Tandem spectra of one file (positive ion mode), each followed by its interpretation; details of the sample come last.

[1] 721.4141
85.0289 450 "C4H5O2+", 105.0186 363 "C3H5O4+", 127.0389 516 "C6H7O3+", 145.0494 251 "C6H9O4+", 187.1477 393 "C14H19+", 205.1580 329 "C14H21O+", 231.0499 235 "C9H11O7+", 361.2900 212 "C27H37+", 401.3195 210 "C30H41+", 407.3307 210 "C29H43O+", 419.3302 999 "C30H43O+", 437.3412 774 "C30H45O2+", 455.3497 304 "C30H47O3+", 703.4011 256
Identity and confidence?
Ion C39H61O12+, likely [M+H]+ of C39H60O12; structure open. RT 399 s.

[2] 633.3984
141.0181 271 "C6H5O4+", 159.1174 150 "C12H15+", 161.1325 241 "C12H17+", 189.1634 231 "C14H21+", 201.1636 442 "C15H21+", 203.1794 272 "C15H23+", 215.1790 317 "C16H23+", 219.1741 532 "C15H23O+", 221.1897 204 "C15H25O+", 233.1897 999 "C16H25O+", 381.3135 186 "C27H41O+", 421.3453 586 "C30H45O+", 439.3565 377 "C30H47O2+ (C6H10O7 lost)", 615.3862 158 "C36H55O8+ (H2O lost)"
What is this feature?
The ion is C36H57O9+. RT 399 s.

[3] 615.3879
95.0859 167 "C7H11+", 141.0182 317 "C6H5O4+", 149.1326 152 "C11H17+", 159.1166 178 "C12H15+", 175.1478 226 "C13H19+", 187.1474 215 "C14H19+", 189.1637 234 "C14H21+", 201.1635 999 "C15H21+", 215.1793 629 "C16H23+", 219.1744 164 "C15H23O+", 233.1893 172 "C16H25O+", 363.3044 164, 421.3460 625 "C30H45O+ (C6H10O7 lost)", 615.3795 228
Annotation?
Level 3: related to the [M+H]+ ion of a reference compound, CC(=O)OCC1(C)C(OC(C)=O)CCC2(C)CC3CCC4C(=CC(=O)C5C(C)(C)C(OC(C)=O)CCC45C)CC3(C)CC21, with +O (+15.9949 Da). Likely C36H54O8, observed as [M+H]+. The link is tentative. Possibly an in-source product of scan 2. RT 400 s.

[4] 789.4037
85.0289 191 "C4H5O2+", 95.0858 158 "C7H11+", 127.0389 316 "C6H7O3+", 145.1011 230 "C11H13+", 187.1479 999 "C14H19+", 201.1635 180 "C15H21+", 205.1583 161 "C14H21O+", 259.2052 212 "C18H27O+", 285.2207 427 "C20H29O+", 291.1585 455 "C17H23O4+", 401.3187 147 "C30H41+", 419.3297 369 "C30H43O+", 523.3412 577 "C33H47O5+", 789.4041 752 "C42H61O14+ (precursor)"
What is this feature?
The ion is C42H61O14+. RT 400 s.

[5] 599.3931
95.0858 385 "C7H11+", 109.1014 334 "C8H13+", 121.1012 314, 161.1322 267 "C12H17+", 187.1480 424 "C14H19+", 189.1633 520 "C14H21+", 191.1793 476 "C14H23+", 201.1636 999 "C15H21+", 203.1792 530 "C15H23+", 215.1791 859 "C16H23+", 217.1946 589 "C16H25+", 269.2255 254, 405.3506 718 "C30H45+ (C6H10O7 lost)", 599.3982 528 "C36H55O7+ (precursor)"
Which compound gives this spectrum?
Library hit: CC(=O)OCC1(C)C(OC(C)=O)CCC2(C)CC3CCC4=C(CC(=O)C5C4(C)CCC(OC(C)=O)C5(C)C)CC3(C)CC21; C36H54O7; [M+H]+. The spectrum does not separate it from CC(=O)OCC1(C)C(OC(C)=O)CCC2(C)CC3CCC4C(=CC(=O)C5C(C)(C)C(OC(C)=O)CCC45C)CC3(C)CC21. RT 402 s.

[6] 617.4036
95.0859 171 "C7H11+", 109.1014 158 "C8H13+", 189.1635 251 "C14H21+", 191.1792 351 "C14H23+", 201.1634 219 "C15H21+", 203.1792 635 "C15H23+", 215.1791 327 "C16H23+", 219.1738 471 "C15H23O+", 221.1896 180 "C15H25O+", 233.1897 999 "C16H25O+", 405.3513 196 "C30H45+", 423.3617 656 "C30H47O+ (C6H10O7 lost)", 599.3947 160 "C36H55O7+ (H2O lost)", 617.4058 197 "C36H57O8+ (precursor)"
Annotation?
The ion is C36H57O8+. RT 402 s.
Possible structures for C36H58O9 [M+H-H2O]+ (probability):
soyasapogenol B 3-O-beta-glucuronide, CC1(C)CC(O)C2(C)CCC3(C)C(=CCC4C5(C)CCC(OC6OC(C(=O)O)C(O)C(O)C6O)C(C)(CO)C5CCC43C)C2C1 0.22
not listed 0.78

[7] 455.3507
95.0858 38 "C7H11+", 97.1015 32 "C7H13+", 109.1013 37 "C8H13+", 149.1322 31 "C11H17+", 187.1478 78 "C14H19+", 205.1584 58 "C14H21O+", 223.1686 46 "C14H23O2+", 241.1946 36 "C18H25+", 253.1946 83 "C19H25+", 285.2206 43 "C20H29O+ (C10H18O2 lost)", 407.3299 142 "C29H43O+ (CH4O2 lost)", 419.3299 61 "C30H43O+ (2 H2O lost)", 437.3408 133 "C30H45O2+ (H2O lost)", 455.3511 999 "C30H47O3+ (precursor)"
Which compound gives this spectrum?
The ion is C30H47O3+. RT 403 s.

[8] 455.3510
95.0858 31 "C7H11+", 97.1014 43 "C7H13+", 109.1013 37 "C8H13+", 149.1322 38 "C11H17+", 187.1479 61 "C14H19+", 205.1583 49 "C14H21O+", 223.1688 41 "C14H23O2+", 241.1946 34 "C18H25+", 253.1945 90 "C19H25+", 285.2206 39 "C20H29O+ (C10H18O2 lost)", 407.3303 110 "C29H43O+ (CH4O2 lost)", 419.3301 66 "C30H43O+ (2 H2O lost)", 437.3407 134 "C30H45O2+ (H2O lost)", 455.3512 999 "C30H47O3+ (precursor)"
Best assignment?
The ion is C30H47O3+. RT 404 s.

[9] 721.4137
105.0185 136 "C3H5O4+", 127.0388 195 "C6H7O3+", 145.0494 111 "C6H9O4+", 205.1585 105 "C14H21O+", 231.0494 121 "C9H11O7+", 361.2883 94 "C27H37+", 379.2993 110 "C27H39O+", 401.3192 101 "C30H41+", 419.3300 989 "C30H43O+", 437.3408 999 "C30H45O2+", 455.3503 173 "C30H47O3+", 667.3816 225 "C39H55O9+ (3 H2O lost)", 685.3928 722 "C39H57O10+ (2 H2O lost)", 703.4047 135 "C39H59O11+ (H2O lost)"
Annotation?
Ion C39H61O12+, likely [M+H]+ of C39H60O12; structure open. RT 405 s.

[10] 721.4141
85.0288 239 "C4H5O2+", 97.0288 100 "C5H5O2+", 105.0184 275 "C3H5O4+", 127.0389 321 "C6H7O3+", 145.0496 171 "C6H9O4+", 231.0493 148 "C9H11O7+", 361.2897 163 "C27H37+", 379.2987 136 "C27H39O+", 401.3185 108 "C30H41+", 419.3299 999 "C30H43O+", 437.3405 895 "C30H45O2+", 455.3473 174, 667.3823 99 "C39H55O9+ (3 H2O lost)", 685.3953 343 "C39H57O10+ (2 H2O lost)"
What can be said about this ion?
Ion C39H61O12+, likely [M+H]+ of C39H60O12; structure open. RT 406 s.

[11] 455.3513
95.0858 58 "C7H11+", 109.1013 52 "C8H13+", 149.1323 55 "C11H17+", 187.1479 91 "C14H19+", 189.1633 73 "C14H21+", 191.1789 52 "C14H23+", 201.1635 53 "C15H21+", 203.1793 61 "C15H23+", 205.1588 52 "C14H21O+", 253.1942 100 "C19H25+", 407.3303 139 "C29H43O+ (CH4O2 lost)", 419.3306 86 "C30H43O+ (2 H2O lost)", 437.3409 195 "C30H45O2+ (H2O lost)", 455.3512 999 "C30H47O3+ (precursor)"
Identity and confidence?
The ion is C30H47O3+. RT 407 s.

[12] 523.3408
107.0856 175 "C8H11+", 149.1323 184 "C11H17+", 173.1322 230 "C13H17+", 175.1478 190 "C13H19+", 187.1479 748 "C14H19+", 201.1634 253 "C15H21+", 213.1633 386 "C16H21+", 227.1788 233 "C17H23+", 241.1947 399 "C18H25+", 253.1950 158 "C19H25+", 267.2101 192 "C20H27+", 401.3195 190 "C30H41+ (C3H6O5 lost)", 419.3295 186 "C30H43O+ (C3H4O4 lost)", 523.3417 999 "C33H47O5+ (precursor)"
What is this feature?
Best ion formula, uncertain: C33H47O5+. RT 408 s.

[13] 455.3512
95.0858 54 "C7H11+", 97.1015 52 "C7H13+", 109.1014 51 "C8H13+", 135.1167 40 "C10H15+", 149.1323 53 "C11H17+", 187.1479 76 "C14H19+", 205.1585 54 "C14H21O+", 241.1947 46 "C18H25+", 253.1946 116 "C19H25+", 285.2206 42 "C20H29O+ (C10H18O2 lost)", 407.3299 125 "C29H43O+ (CH4O2 lost)", 419.3300 75 "C30H43O+ (2 H2O lost)", 437.3406 147 "C30H45O2+ (H2O lost)", 455.3511 999 "C30H47O3+ (precursor)"
What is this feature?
The ion is C30H47O3+. RT 408 s.

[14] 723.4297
85.0288 315 "C4H5O2+", 105.0185 396 "C3H5O4+", 127.0389 375 "C6H7O3+", 145.0494 197 "C6H9O4+", 201.1634 245 "C15H21+", 203.1793 168 "C15H23+", 205.1586 152 "C14H21O+", 215.1794 243 "C16H23+", 219.1740 196 "C15H23O+", 231.0495 157 "C9H11O7+", 233.1894 348 "C16H25O+", 403.3357 127 "C30H43+", 421.3458 999 "C30H45O+", 439.3566 791 "C30H47O2+"
Which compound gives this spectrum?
Ion C39H63O12+, likely [M+H]+ of C39H62O12; structure open. RT 408 s.

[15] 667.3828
127.0389 180 "C6H7O3+", 145.0493 114 "C6H9O4+", 173.1322 102 "C13H17+", 187.1478 271 "C14H19+", 201.1636 141 "C15H21+", 213.1634 162 "C16H21+", 215.1793 107 "C16H23+", 265.1950 120 "C20H25+", 267.2104 122 "C20H27+", 361.2885 101 "C27H37+", 401.3195 287 "C30H41+", 417.3148 131 "C30H41O+", 419.3301 413 "C30H43O+", 667.3835 999 "C39H55O9+ (precursor)"
Which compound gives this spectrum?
Formula only (level 4): C39H54O9, [M+H]+. RT 409 s.

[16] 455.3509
95.0859 41 "C7H11+", 97.1015 46 "C7H13+", 109.1013 46 "C8H13+", 149.1324 43 "C11H17+", 157.1010 36 "C12H13+", 187.1479 71 "C14H19+", 205.1582 50 "C14H21O+", 241.1942 43 "C18H25+", 253.1945 112 "C19H25+", 285.2209 41 "C20H29O+ (C10H18O2 lost)", 407.3302 129 "C29H43O+ (CH4O2 lost)", 419.3302 78 "C30H43O+ (2 H2O lost)", 437.3407 138 "C30H45O2+ (H2O lost)", 455.3511 999 "C30H47O3+ (precursor)"
What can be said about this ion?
The ion is C30H47O3+. RT 409 s.

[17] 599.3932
95.0859 624 "C7H11+", 109.1013 657 "C8H13+", 135.1167 571 "C10H15+", 149.1323 444 "C11H17+", 175.1479 521 "C13H19+", 177.1635 525 "C13H21+", 189.1635 619 "C14H21+", 203.1792 999 "C15H23+", 215.1792 539 "C16H23+", 217.1947 533 "C16H25+", 229.1947 553 "C17H25+", 405.3509 487 "C30H45+ (C6H10O7 lost)", 423.3613 711 "C30H47O+ (C6H8O6 lost)", 599.3954 562 "C36H55O7+ (precursor)"
What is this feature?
The ion is C36H55O7+. RT 410 s.

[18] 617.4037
95.0859 402 "C7H11+", 109.1014 454 "C8H13+", 149.1324 320 "C11H17+", 159.0288 387 "C6H7O5+", 161.1325 334 "C12H17+", 175.1480 357 "C13H19+", 177.1635 434 "C13H21+", 189.1635 504 "C14H21+", 203.1794 866 "C15H23+", 215.1792 378 "C16H23+", 217.1949 606 "C16H25+", 229.1945 350 "C17H25+", 405.3517 334 "C30H45+", 423.3618 999 "C30H47O+ (C6H10O7 lost)"
What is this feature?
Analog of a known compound (CC(=O)OCC1(C)C(OC(C)=O)CCC2(C)CC3CCC4=C(CC(=O)C5C4(C)CCC(OC(C)=O)C5(C)C)CC3(C)CC21); mass difference +18.0106, +H2O. Ion formula C36H57O8+. Likely change: water added: a hydrated form, or a less dehydrated ion of the same compound. The scaffold is a hypothesis. RT 411 s.

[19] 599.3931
95.0859 663 "C7H11+", 109.1013 787 "C8H13+", 135.1167 558 "C10H15+", 175.1478 548 "C13H19+", 177.1635 477 "C13H21+", 189.1634 712 "C14H21+", 201.1634 520 "C15H21+", 203.1792 999 "C15H23+", 215.1791 500 "C16H23+", 217.1949 579 "C16H25+", 229.1948 529 "C17H25+", 405.3511 497 "C30H45+ (C6H10O7 lost)", 423.3611 786 "C30H47O+ (C6H8O6 lost)", 599.3954 471 "C36H55O7+ (precursor)"
What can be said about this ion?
The ion is C36H55O7+. RT 411 s.

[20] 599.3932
95.0859 781 "C7H11+", 109.1015 675 "C8H13+", 135.1167 622 "C10H15+", 175.1477 588 "C13H19+", 177.1635 659 "C13H21+", 189.1634 709 "C14H21+", 201.1636 592 "C15H21+", 203.1792 999 "C15H23+", 215.1791 554 "C16H23+", 217.1951 681 "C16H25+", 229.1944 655 "C17H25+", 405.3513 770 "C30H45+ (C6H10O7 lost)", 423.3615 730 "C30H47O+ (C6H8O6 lost)", 599.3994 699 "C36H55O7+ (precursor)"
Identity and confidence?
Level 2: C36H54O7 | [M+H]+ | O=C(C)OC1CCC2(C)CC3CCC4=C(CC(=O)C5C4(C)CCC(OC(C)=O)C5(C)C)CC3(C)CC2C1(C)COC(C)=O The spectrum does not separate it from CC(=O)OCC1(C)C(OC(C)=O)CCC2(C)CC3CCC4C(=CC(=O)C5C(C)(C)C(OC(C)=O)CCC45C)CC3(C)CC21. RT 412 s.

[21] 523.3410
95.0858 163 "C7H11+", 107.0857 176 "C8H11+", 149.1323 197 "C11H17+", 173.1324 248 "C13H17+", 175.1478 173 "C13H19+", 187.1479 747 "C14H19+", 201.1634 267 "C15H21+", 213.1633 436 "C16H21+", 227.1789 261 "C17H23+", 241.1948 406 "C18H25+", 267.2096 225 "C20H27+", 401.3196 201 "C30H41+ (C3H6O5 lost)", 419.3308 203 "C30H43O+ (C3H4O4 lost)", 523.3416 999 "C33H47O5+ (precursor)"
What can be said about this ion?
Best ion formula, uncertain: C33H47O5+. RT 415 s.

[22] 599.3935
95.0858 416 "C7H11+", 107.0857 249 "C8H11+", 109.1013 378 "C8H13+", 121.1011 249, 133.1010 284 "C10H13+", 147.1168 259 "C11H15+", 161.1324 285 "C12H17+", 187.1476 338 "C14H19+", 189.1634 492 "C14H21+", 191.1794 319 "C14H23+", 201.1632 322 "C15H21+", 203.1793 999 "C15H23+", 215.1792 546 "C16H23+", 405.3523 481 "C30H45+ (C6H10O7 lost)"
What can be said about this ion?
The ion is C36H55O7+. RT 416 s.

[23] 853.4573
85.0289 270 "C4H5O2+", 109.0287 249 "C6H5O2+", 109.1015 158 "C8H13+", 127.0390 508 "C6H7O3+", 141.0182 214 "C6H5O4+", 149.1323 304 "C11H17+", 187.0600 502 "C8H11O5+", 189.1637 167 "C14H21+", 201.1635 224 "C15H21+", 203.1794 423 "C15H23+", 205.0704 999 "C8H13O6+", 409.3465 522 "C29H45O+", 437.3403 915 "C30H45O2+", 455.3508 274 "C30H47O3+"
Which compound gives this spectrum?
Ion C44H69O16+, likely [M+H]+ of C44H68O16; structure open. RT 420 s.

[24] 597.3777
107.0858 319 "C8H11+", 149.1324 293 "C11H17+", 173.1322 387 "C13H17+", 187.1479 999 "C14H19+", 201.1634 452 "C15H21+", 213.1635 401 "C16H21+", 215.1792 363 "C16H23+", 227.1789 395 "C17H23+", 241.1946 502 "C18H25+", 243.2103 383, 267.2103 801, 403.3352 993 "C30H43+ (C6H10O7 lost)", 421.3458 317 "C30H45O+ (C6H8O6 lost)", 597.3790 551 "C36H53O7+ (precursor)"
Identity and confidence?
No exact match. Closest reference: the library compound, CC(=O)OCC1(C)C(OC(C)=O)CCC2(C)CC3CCC4=C(CC(=O)C5C4(C)CCC(OC(C)=O)C5(C)C)CC3(C)CC21 ([M+H]+ 599.3942), shifted by -2.0157 (-H2). Ion C36H53O7+, neutral C36H52O7. The formula is firmer than the structure. RT 420 s.

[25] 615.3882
95.0857 59 "C7H11+", 109.1012 62 "C8H13+", 119.0855 61 "C9H11+", 135.1165 69 "C10H15+", 189.1635 855 "C14H21+", 201.1637 76 "C15H21+", 215.1780 60, 219.1732 59 "C15H23O+", 259.2045 75 "C18H27O+", 285.2207 300 "C20H29O+", 287.2367 64 "C20H31O+", 421.3461 282 "C30H45O+ (C6H10O7 lost)", 439.3561 104 "C30H47O2+ (C6H8O6 lost)", 615.3884 999 "C36H55O8+ (precursor)"
Annotation?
The ion is C36H55O8+. RT 421 s.

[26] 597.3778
107.0858 337 "C8H11+", 149.1322 293 "C11H17+", 173.1322 318 "C13H17+", 175.1478 298 "C13H19+", 187.1479 968 "C14H19+", 189.1633 297 "C14H21+", 201.1633 465 "C15H21+", 213.1635 384 "C16H21+", 227.1790 426 "C17H23+", 241.1945 512 "C18H25+", 243.2101 478, 267.2104 666, 403.3355 999 "C30H43+ (C6H10O7 lost)", 597.3809 482 "C36H53O7+ (precursor)"
Which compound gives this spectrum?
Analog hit: a known compound | CC(=O)OCC1(C)C(OC(C)=O)CCC2(C)CC3CCC4C(=CC(=O)C5C(C)(C)C(OC(C)=O)CCC45C)CC3(C)CC21 | [M+H]+ | delta -2.0157 | -H2. So [M+H]+ of C36H52O7. The link is tentative. RT 422 s.

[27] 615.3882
95.0858 85 "C7H11+", 107.0857 70 "C8H11+", 109.1009 65 "C8H13+", 189.1635 822 "C14H21+", 201.1641 57 "C15H21+", 215.1789 101 "C16H23+", 259.2045 60 "C18H27O+", 285.2209 236 "C20H29O+", 287.2366 73 "C20H31O+", 403.3366 58 "C30H43+", 421.3459 234 "C30H45O+ (C6H10O7 lost)", 439.3550 97 "C30H47O2+ (C6H8O6 lost)", 597.3776 58 "C36H53O7+ (H2O lost)", 615.3889 999 "C36H55O8+ (precursor)"
Best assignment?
The ion is C36H55O8+. RT 422 s.

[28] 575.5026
57.0706 236 "C4H9+", 67.0548 128 "C5H7+", 69.0704 112 "C5H9+", 71.0862 197 "C5H11+", 81.0705 314 "C6H9+", 83.0860 253 "C6H11+", 85.1016 115 "C6H13+", 95.0859 340 "C7H11+", 97.1014 201 "C7H13+", 109.1013 208 "C8H13+", 137.1326 91 "C10H17+", 263.2349 100, 334.1998 88, 575.5025 999 "C37H67O4+ (precursor)"
Identity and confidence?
Ion C37H67O4+, likely [M+H-H2O]+ of C37H68O5; structure open. RT 424 s.

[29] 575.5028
57.0706 204 "C4H9+", 67.0548 157 "C5H7+", 69.0705 189 "C5H9+", 71.0862 166 "C5H11+", 81.0704 283 "C6H9+", 83.0860 207 "C6H11+", 85.1016 150 "C6H13+", 95.0856 347 "C7H11+", 97.1015 149 "C7H13+", 109.1013 199 "C8H13+", 123.1167 119 "C9H15+", 263.2368 121 "C18H31O+", 334.1882 92, 575.5024 999 "C37H67O4+ (precursor)"
Annotation?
Ion C37H67O4+, likely [M+H-H2O]+ of C37H68O5; structure open. Class: Glycerolipids. RT 425 s.

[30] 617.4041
95.0858 198 "C7H11+", 147.1167 197 "C11H15+", 187.1482 170 "C14H19+", 189.1634 247 "C14H21+", 191.1792 291 "C14H23+", 201.1637 198 "C15H21+", 203.1792 552 "C15H23+", 215.1793 278 "C16H23+", 219.1742 488 "C15H23O+", 233.1897 999 "C16H25O+", 405.3515 181 "C30H45+", 423.3616 556 "C30H47O+ (C6H10O7 lost)", 599.3950 186 "C36H55O7+ (H2O lost)", 617.4031 362 "C36H57O8+ (precursor)"
Annotation?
The ion is C36H57O8+. RT 429 s.
Possible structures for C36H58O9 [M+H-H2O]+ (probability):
soyasapogenol B 3-O-beta-glucuronide, CC1(C)CC(O)C2(C)CCC3(C)C(=CCC4C5(C)CCC(OC6OC(C(=O)O)C(O)C(O)C6O)C(C)(CO)C5CCC43C)C2C1 0.22
not listed 0.78

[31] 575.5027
57.0706 224 "C4H9+", 67.0549 143 "C5H7+", 69.0705 154 "C5H9+", 71.0862 162 "C5H11+", 81.0704 261 "C6H9+", 83.0863 196 "C6H11+", 85.1016 115 "C6H13+", 95.0858 369 "C7H11+", 97.1014 199 "C7H13+", 109.1014 161 "C8H13+", 123.1168 125 "C9H15+", 137.1320 104 "C10H17+", 334.1976 78, 575.5036 999 "C37H67O4+ (precursor)"
Annotation?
Ion C37H67O4+, likely [M+H-H2O]+ of C37H68O5; structure open. RT 429 s.

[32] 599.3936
95.0859 362 "C7H11+", 109.1013 270 "C8H13+", 161.1324 258 "C12H17+", 175.1479 275 "C13H19+", 187.1478 382 "C14H19+", 189.1635 514 "C14H21+", 191.1791 375 "C14H23+", 201.1635 999 "C15H21+", 203.1791 498 "C15H23+", 215.1791 782 "C16H23+", 217.1947 541 "C16H25+", 269.2258 303 "C20H29+", 405.3509 620 "C30H45+ (C6H10O7 lost)", 599.3940 412 "C36H55O7+ (precursor)"
Annotation?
The ion is C36H55O7+. RT 429 s.

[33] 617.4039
95.0858 163 "C7H11+", 109.1013 148 "C8H13+", 189.1635 207 "C14H21+", 191.1792 276 "C14H23+", 201.1636 233 "C15H21+", 203.1792 599 "C15H23+", 215.1791 260 "C16H23+", 219.1741 434 "C15H23O+", 221.1894 206 "C15H25O+", 233.1896 999 "C16H25O+", 405.3512 211 "C30H45+", 423.3615 606 "C30H47O+ (C6H10O7 lost)", 599.3934 192 "C36H55O7+ (H2O lost)", 617.4049 136 "C36H57O8+ (precursor)"
Which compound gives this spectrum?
The ion is C36H57O8+. RT 430 s.
Possible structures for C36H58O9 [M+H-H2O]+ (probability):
soyasapogenol B 3-O-beta-glucuronide, CC1(C)CC(O)C2(C)CCC3(C)C(=CCC4C5(C)CCC(OC6OC(C(=O)O)C(O)C(O)C6O)C(C)(CO)C5CCC43C)C2C1 0.22
not listed 0.78

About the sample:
Species: Cladrastis kentukea
Instrument: Orbitrap Fusion
Setting: botanical garden, adult live plants
Material: leaf
Dataset: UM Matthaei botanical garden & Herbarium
